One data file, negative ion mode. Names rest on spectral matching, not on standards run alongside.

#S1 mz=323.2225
strong (>30%): 305.212 [C19H29O3-]
medium (5-30%): 323.223 [precursor] 306.215
weak (<5%): 261.222 69.091 165.091 165.128 287.201 137.060 69.095
Result: Composition C19H31O4-; not identified further. (p = 1.00). Collision energy 27.5.

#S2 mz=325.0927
strong (>30%): 119.050 [C8H7O-]
medium (5-30%): 101.040 [C8H5-] 161.025 [C9H5O3-]
weak (<5%): 163.040 [C9H7O3-] 120.054 325.094 [precursor] 71.014 117.035 91.055 297.076 161.045 101.025 113.025 85.030
Result: Ion C15H17O8-, likely [M-H]- of C15H18O8; structure open. (p = 0.99). Collision energy 27.5.
Ranked candidates for C15H18O8 [M-H]-: O=C(O)C(=Cc1ccccc1)OC1OC(CO)C(O)C(O)C1O (0.25); C=C(C(=O)O)c1ccc(OC2OC(CO)C(O)C(O)C2O)cc1 (0.03); not listed (0.72)

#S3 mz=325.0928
strong (>30%): 163.040 [C9H7O3-] 205.050 [C11H9O4-]
medium (5-30%): 177.056 [C10H9O3-] 147.045 [C9H7O2-] 176.048 [C10H8O3-•] 187.040 [C11H7O3-] 135.045 [C8H7O2-] 159.045 [C10H7O2-] 121.029 [C7H5O2-] 109.030 [C6H5O2-] 145.030 [C9H5O2-] 162.032 149.061 [C9H9O2-] 265.071 [C13H13O6-]
Result: Ion C15H17O8-, likely [M-H]- of C15H18O8; structure open. (p = 0.92). Collision energy 27.5.

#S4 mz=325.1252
strong (>30%): 145.062 [C5H9N2O3-]
medium (5-30%): 127.051 [C5H7N2O2-] 128.035 [C5H6NO3-] 109.041 [C5H5N2O-]
weak (<5%): 145.098 84.045 89.024 101.072 59.014 71.014 78.959 146.065 125.035 74.025
Result: Formula only (level 4): ion C11H21N2O9-; adduct uncertain. Collision energy 27.5.

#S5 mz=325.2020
strong (>30%): 307.191 [C18H27O4-] 209.118 [C12H17O3-] 325.202 [precursor]
medium (5-30%): 171.102 [C9H15O3-] 185.118 [C10H17O3-] 197.118 [C11H17O3-] 127.077 [C7H11O2-] 153.092 [C9H13O2-] 289.181 [C18H25O3-] 308.195 71.014 [C3H3O2-] 83.050 [C5H7O-] 125.097 [C8H13O-] 163.113 [C11H15O-]
Result: Ion C18H29O5-, likely [M-H]- of C18H30O5; structure open. (p = 0.99). Collision energy 27.5.

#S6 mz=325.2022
strong (>30%): 293.176 [C17H25O4-] 325.203 [precursor] 160.842
medium (5-30%): 249.186 [C16H25O2-] 61.988 307.191 121.030 [C7H5O2-] 275.165 [C17H23O3-] 246.901 173.971
Result: Composition C18H29O5-; not identified further. (p = 1.00). Collision energy 27.5.

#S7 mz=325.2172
strong (>30%): 163.113 [C11H15O-] 149.097 [C10H13O-] 325.217 [precursor] 183.012
medium (5-30%): 184.020 150.101 164.116
weak (<5%): 87.009 61.988 92.928 216.010 116.928 121.029 197.027
Result: Ion C22H29O2-, likely [M-H]- of C22H30O2; structure open. (p = 1.00). Collision energy 27.5.
Ranked candidates for C22H30O2 [M-H]-: Cc1cc(Cc2cc(C)cc(C(C)(C)C)c2O)c(O)c(C(C)C)c1 (0.19); Cc1cc(Cc2cccc(C(C)(C)C)c2O)c(O)c(C(C)(C)C)c1 (0.05); Cc1cc(Cc2cc(C(C)(C)C)ccc2O)c(O)c(C(C)(C)C)c1 (0.04); Cc1cc(O)c(C(C)C)cc1Cc1cc(C(C)(C)C)c(O)cc1C (0.03); Cc1cc(C(C)(C)C)cc(Cc2cc(C(C)(C)C)ccc2O)c1O (in silico) (0.03); not listed (0.66)

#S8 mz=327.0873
strong (>30%): 163.040 [C9H7O3-] 162.032 [C9H6O3-•]
medium (5-30%): 165.056 [C9H9O3-] 147.045 [C9H7O2-] 135.045 [C8H7O2-]
weak (<5%): 297.077 [C17H13O5-] 164.044 134.037 119.050 129.035 168.914 161.025 109.029 121.030
Result: Composition C18H15O6-; not identified further. (p = 1.00). Collision energy 27.5.

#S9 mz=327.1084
strong (>30%): 147.045 [C9H7O2-] 327.110 [precursor] 59.014 [C2H3O2-]
medium (5-30%): 71.014 [C3H3O2-] 89.024 [C3H5O3-] 101.024 [C4H5O3-] 165.056 [C9H9O3-] 119.035 [C4H7O4-] 113.025 [C5H5O3-] 119.050 [C8H7O-]
weak (<5%): 148.049 85.029 [C4H5O2-] 145.030 [C9H5O2-] 114.056
Result: Ion C15H19O8-, likely [M-H]- of C15H20O8; structure open. (p = 0.99). Collision energy 27.5.
Ranked candidates for C15H20O8 [M-H]-: O=C(O)C(Cc1ccccc1)OC1OC(CO)C(O)C(O)C1O (in silico) (0.22); not listed (0.78)

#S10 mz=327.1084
strong (>30%): 147.045 [C9H7O2-] 165.056 [C9H9O3-] 59.014 [C2H3O2-] 89.024 [C3H5O3-]
medium (5-30%): 71.014 [C3H3O2-] 119.035 [C4H7O4-] 119.050 [C8H7O-] 105.035 [C7H5O-] 162.839 91.055 [C7H7-] 101.024 [C4H5O3-] 113.024 [C5H5O3-] 129.034 [C9H5O-] 95.050 [C6H7O-]
Result: Ion C15H19O8-, likely [M-H]- of C15H20O8; structure open. (p = 0.97). Collision energy 27.5.
Ranked candidates for C15H20O8 [M-H]-: O=C(O)C(Cc1ccccc1)OC1OC(CO)C(O)C(O)C1O (in silico) (0.22); not listed (0.78)

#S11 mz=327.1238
strong (>30%): 327.124 [precursor] 297.077 [C17H13O5-] 312.100 [C18H16O5-•]
medium (5-30%): 309.113 [C19H17O4-] 269.082 [C16H13O4-] 121.030 [C7H5O2-] 279.066 [C17H11O4-] 175.040 [C10H7O3-] 251.071 [C16H11O3-] 267.066 [C16H11O4-] 190.063 298.080 294.090 147.045 [C9H7O2-]
Result: Ion C19H19O5-, likely [M-H]- of C19H20O5; structure open. (p = 1.00). Collision energy 27.5.

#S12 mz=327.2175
strong (>30%): 327.217 [precursor]
medium (5-30%): 171.103 [C9H15O3-] 211.134 [C12H19O3-] 85.029 [C4H5O2-] 229.145 [C12H21O4-]
weak (<5%): 137.097 [C9H13O-] 183.139 [C11H19O2-] 69.035 97.066 [C6H9O-] 57.034 97.030 221.118 127.113 [C8H15O-] 125.097 [C8H13O-]
Result: [M-H]- of C18H32O5. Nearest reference: FA 18:2;O3; the fit is partial. Class: fatty acid. Collision energy 27.5.

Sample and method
Species named by the depositors: Pinellia ternata
Acquired on: Q Exactive
Project: Reference metabolome of Pinellia ternata, several tissues, redundant spectra removed
